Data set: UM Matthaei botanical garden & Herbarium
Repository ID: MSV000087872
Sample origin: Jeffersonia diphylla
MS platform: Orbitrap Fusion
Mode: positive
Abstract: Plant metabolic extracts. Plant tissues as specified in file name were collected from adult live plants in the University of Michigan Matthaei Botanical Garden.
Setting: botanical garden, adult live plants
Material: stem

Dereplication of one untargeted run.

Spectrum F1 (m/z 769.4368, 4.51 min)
451.3207(100.0%) [C30H43O3+]
469.3324(81.1%) [C30H45O4+]
433.3108(50.1%)
571.3641(37.6%) [C34H51O7+]
439.3197(31.7%) [C29H43O3+]
553.3489(25.1%)
631.3843(24.8%) [C36H55O9+]
421.3107(24.1%) [C29H41O2+]
213.1276(22.5%) [C15H17O+]
149.1328(15.5%)
589.3747(15.5%) [C34H53O8+]
231.1380(13.9%) [C15H19O2+]
751.4293(13.4%) [C40H63O13+ loss of H2O]
189.1642(13.1%)
211.1120(12.2%) [C15H15O+]
85.0292(12.0%) [C4H5O2+]
109.1017(12.0%) [C8H13+]
403.2999(11.9%) [C29H39O+]
393.2788(11.5%) [C27H37O2+]
415.2999(10.6%) [C30H39O+]
457.3319(10.4%) [C29H45O4+]
177.1639(9.8%) [C13H21+]
What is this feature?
The ion is C40H65O14+.

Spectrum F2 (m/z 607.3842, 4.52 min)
469.3317(100.0%) [C30H45O4+]
589.3748(41.0%) [C34H53O8+ loss of H2O]
457.3329(36.5%) [C29H45O4+]
571.3631(35.8%) [C34H51O7+ loss of 2 H2O]
487.3428(30.9%) [C30H47O5+]
451.3211(27.5%)
439.3210(21.7%) [C29H43O3+]
433.3116(19.5%)
213.1273(13.5%) [C15H17O+]
393.2784(13.3%)
211.1116(13.2%) [C15H15O+]
245.1539(12.9%) [C16H21O2+]
227.1431(12.1%) [C16H19O+]
189.1638(11.3%)
421.3104(11.3%)
149.1326(10.2%)
159.1172(9.6%)
147.1173(9.3%) [C11H15+]
229.1590(8.6%) [C16H21O+]
161.1325(7.9%) [C12H17+]
177.1641(7.6%) [C13H21+]
121.1016(7.5%) [C9H13+]
Which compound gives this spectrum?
Ion C34H55O9+, likely [M+H]+ of C34H54O9; structure open.

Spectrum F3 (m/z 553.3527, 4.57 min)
189.1641(100.0%)
449.3046(82.8%) [C30H41O3+]
431.2952(47.8%) [C30H39O2+]
553.3534(47.6%) [C34H49O6+ (precursor)]
201.1640(35.3%) [C15H21+]
215.1798(24.5%) [C16H23+]
161.1327(20.1%) [C12H17+]
145.1011(18.8%) [C11H13+]
133.1013(18.6%) [C10H13+]
243.1383(18.5%) [C16H19O2+]
95.0860(18.4%) [C7H11+]
213.1636(17.5%) [C16H21+]
109.1015(17.3%) [C8H13+]
105.0703(16.1%) [C8H9+]
173.1329(15.7%)
187.1487(15.6%) [C14H19+]
81.0708(15.0%) [C6H9+]
147.1170(14.7%) [C11H15+]
119.0860(13.7%) [C9H11+]
159.1171(13.7%)
197.1329(13.6%) [C15H17+]
403.3008(13.4%) [C29H39O+]
Best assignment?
The ion is C34H49O6+. Co-elutes with F1, which gives this ion as a fragment: possibly formed in the source.

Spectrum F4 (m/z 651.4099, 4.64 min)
453.3366(100.0%) [C30H45O3+]
435.3258(85.9%)
207.1744(78.8%) [C14H23O+]
423.3260(64.4%) [C29H43O2+]
471.3474(48.4%) [C30H47O4+]
189.1638(47.4%)
149.1326(45.8%)
201.1276(43.4%) [C14H17O+]
417.3152(30.7%)
215.1435(28.2%) [C15H19O+]
203.1431(27.1%) [C14H19O+]
405.3158(26.7%)
233.1536(24.8%) [C15H21O2+]
173.1326(24.1%)
489.3579(23.9%) [C30H49O5+]
187.1484(19.9%) [C14H19+]
201.1638(19.2%) [C15H21+]
177.1639(19.1%) [C13H21+]
197.1326(18.0%) [C15H17+]
199.1485(17.8%) [C15H19+]
161.1325(17.8%) [C12H17+]
247.1693(17.3%) [C16H23O2+]
What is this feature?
Ion C36H59O10+, likely [M+H]+ of C36H58O10; structure open.

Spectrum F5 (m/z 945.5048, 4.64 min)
471.3471(100.0%) [C30H47O4+]
453.3365(81.5%) [C30H45O3+]
435.3257(52.0%) [C30H43O2+]
423.3259(42.4%) [C29H43O2+]
489.3578(41.0%) [C30H49O5+]
207.1743(34.1%) [C14H23O+]
189.1639(19.0%)
163.0602(18.7%) [C6H11O5+]
145.0497(17.0%) [C6H9O4+]
149.1327(16.2%)
417.3150(15.1%) [C30H41O+]
85.0291(14.6%) [C4H5O2+]
201.1278(14.5%) [C14H17O+]
405.3158(12.8%) [C29H41O+]
133.0497(12.3%) [C5H9O4+]
233.1535(12.3%) [C15H21O2+]
127.0391(11.6%) [C6H7O3+]
215.1431(10.0%) [C15H19O+]
97.0289(9.7%) [C5H5O2+]
203.1431(9.6%) [C14H19O+]
395.2935(9.0%) [C27H39O2+]
441.3378(8.0%) [C29H45O3+]
Identity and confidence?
Ion C47H77O19+, likely [M+H]+ of C47H76O19; structure open.

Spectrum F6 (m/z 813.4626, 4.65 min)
453.3368(100.0%) [C30H45O3+]
471.3471(82.6%) [C30H47O4+]
435.3258(64.3%) [C30H43O2+]
423.3258(53.2%) [C29H43O2+]
207.1744(44.0%) [C14H23O+]
189.1636(25.5%)
149.1324(23.6%)
417.3152(23.4%) [C30H41O+]
201.1277(22.0%) [C14H17O+]
233.1541(18.3%) [C15H21O2+]
203.1430(18.1%) [C14H19O+]
405.3157(17.9%) [C29H41O+]
85.0290(17.1%) [C4H5O2+]
215.1432(14.0%) [C15H19O+]
489.3565(13.8%) [C30H49O5+]
145.0501(13.2%) [C6H9O4+]
163.0602(11.7%) [C6H11O5+]
395.2947(11.1%) [C27H39O2+]
173.1327(10.9%)
441.3369(10.7%) [C29H45O3+]
159.1165(10.5%)
211.1484(10.2%) [C16H19+]
Annotation?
Ion C42H69O15+, likely [M+H]+ of C42H68O15; structure open. Likely class: Prenol lipids.

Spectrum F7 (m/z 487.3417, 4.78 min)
487.3419(100.0%) [C30H47O5+ (precursor)]
469.3311(70.4%) [C30H45O4+ loss of H2O]
451.3210(66.9%) [C30H43O3+ loss of 2 H2O]
439.3204(31.1%) [C29H43O3+ loss of CH4O2]
433.3106(30.6%) [C30H41O2+ loss of 3 H2O]
421.3100(23.9%) [C29H41O2+ loss of CH6O3]
263.1630(23.2%)
245.1537(20.1%) [C16H21O2+]
201.1638(16.8%) [C15H21+]
149.1324(16.7%)
457.3324(15.8%) [C29H45O4+ loss of CH2O]
95.0860(15.7%) [C7H11+]
173.1326(15.1%)
185.1327(15.1%) [C14H17+]
159.1169(14.4%)
145.1013(14.4%) [C11H13+]
109.1016(14.3%) [C8H13+]
189.1637(14.0%)
147.1169(13.5%) [C11H15+]
205.1585(12.6%) [C14H21O+]
187.1481(12.3%) [C14H19+]
403.3004(12.2%) [C29H39O+ loss of CH8O4]
Annotation?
The ion is C30H47O5+.

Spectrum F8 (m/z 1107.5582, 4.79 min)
469.3314(100.0%) [C30H45O4+]
451.3206(98.8%) [C30H43O3+]
487.3417(72.4%) [C30H47O5+]
433.3103(48.2%) [C30H41O2+]
421.3102(39.2%) [C29H41O2+]
505.3521(33.0%) [C30H49O6+]
439.3213(31.5%) [C29H43O3+]
1085.5143(20.6%)
403.2995(19.0%) [C29H39O+]
393.2786(16.1%) [C27H37O2+]
245.1536(15.1%) [C16H21O2+]
457.3307(14.0%) [C29H45O4+]
263.1631(10.1%) [C16H23O3+]
207.1743(8.8%) [C14H23O+]
597.3770(8.4%)
415.3023(7.9%)
631.3836(6.7%) [C36H55O9+]
189.1638(6.0%)
1086.5126(5.8%)
163.0600(5.8%) [C6H11O5+]
205.1587(5.7%) [C14H21O+]
717.4254(5.5%)
Which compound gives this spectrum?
Ion C53H87O24+, likely [M+H]+ of C53H86O24; structure open.

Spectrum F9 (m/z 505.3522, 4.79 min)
457.3315(100.0%) [C29H45O4+ loss of CH4O2]
469.3321(80.5%) [C30H45O4+ loss of 2 H2O]
451.3212(69.8%) [C30H43O3+ loss of 3 H2O]
245.1536(60.4%) [C16H21O2+]
487.3422(50.7%) [C30H47O5+ loss of H2O]
433.3115(49.3%) [C30H41O2+ loss of H8O4]
421.3105(36.1%) [C29H41O2+ loss of CH8O4]
439.3213(34.5%) [C29H43O3+ loss of CH6O3]
263.1641(31.9%) [C16H23O3+]
505.3515(31.9%) [C30H49O6+ (precursor)]
393.2779(30.2%) [C27H37O2+]
189.1638(28.2%)
227.1434(25.8%) [C16H19O+]
199.1481(24.8%) [C15H19+]
207.1741(24.8%) [C14H23O+]
281.1728(24.0%)
185.1326(22.8%) [C14H17+]
149.1324(20.5%)
173.1329(20.0%)
159.1168(19.9%)
109.1015(19.4%) [C8H13+]
197.1324(19.1%) [C15H17+]
Annotation?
The ion is C30H49O6+. May be an in-source fragment of F8.

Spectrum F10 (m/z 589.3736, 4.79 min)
439.3209(100.0%) [C29H43O3+]
469.3316(24.5%) [C30H45O4+]
451.3209(20.3%) [C30H43O3+]
231.1380(15.3%) [C15H19O2+]
149.0961(14.4%) [C10H13O+]
213.1275(14.3%) [C15H17O+]
433.3104(12.5%)
421.3100(11.3%) [C29H41O2+]
211.1120(10.9%) [C15H15O+]
457.3308(10.6%) [C29H45O4+]
393.2784(9.2%) [C27H37O2+]
185.1326(8.7%) [C14H17+]
159.1169(6.9%)
227.1430(6.6%) [C16H19O+]
201.1639(6.3%) [C15H21+]
149.1325(6.2%)
161.1324(6.1%) [C12H17+]
245.1537(6.0%) [C16H21O2+]
173.1325(5.8%)
121.1014(5.6%) [C9H13+]
189.1640(5.5%)
207.1741(5.1%) [C14H23O+]
What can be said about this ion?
The ion is C34H53O8+.

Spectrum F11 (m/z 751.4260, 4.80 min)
439.3210(100.0%) [C29H43O3+]
421.3103(93.4%) [C29H41O2+]
451.3209(79.6%) [C30H43O3+]
469.3315(50.1%) [C30H45O4+]
433.3105(45.0%) [C30H41O2+]
601.3734(38.5%) [C35H53O8+]
231.1382(30.3%) [C15H19O2+]
213.1276(26.5%) [C15H17O+]
403.2997(24.6%) [C29H39O+]
185.1328(21.8%) [C14H17+]
149.0963(21.8%) [C10H13O+]
109.1015(17.8%) [C8H13+]
201.1635(17.2%) [C15H21+]
121.1015(16.1%) [C9H13+]
393.2776(15.7%) [C27H37O2+]
159.1168(15.2%)
147.1171(14.6%) [C11H15+]
245.1533(14.6%) [C16H21O2+]
173.1326(14.1%)
189.1637(13.6%)
119.0860(13.6%) [C9H11+]
415.2999(13.5%)
Best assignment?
The ion is C40H63O13+.

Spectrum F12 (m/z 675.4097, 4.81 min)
215.1432(100.0%) [C15H19O+]
435.3263(46.3%) [C30H43O2+]
417.3153(31.2%) [C30H41O+]
149.1325(20.9%)
229.1585(17.6%) [C16H21O+]
213.1275(16.2%) [C15H17O+]
615.3903(15.6%) [C36H55O8+ loss of C2H4O2]
189.1639(15.5%)
495.3476(15.5%) [C32H47O4+]
199.1481(14.0%) [C15H19+]
177.1639(12.3%) [C13H21+]
173.1327(11.6%)
477.3358(11.4%) [C32H45O3+]
107.0861(11.4%) [C8H11+]
453.3357(11.1%) [C30H45O3+]
91.0395(10.9%) [C3H7O3+]
85.0291(10.5%) [C4H5O2+]
215.1793(10.4%) [C16H23+]
95.0860(9.9%) [C7H11+]
197.1325(9.8%) [C15H17+]
207.1747(9.7%) [C14H23O+]
377.2837(9.6%) [C27H37O+]
What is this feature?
The ion is C38H59O10+.
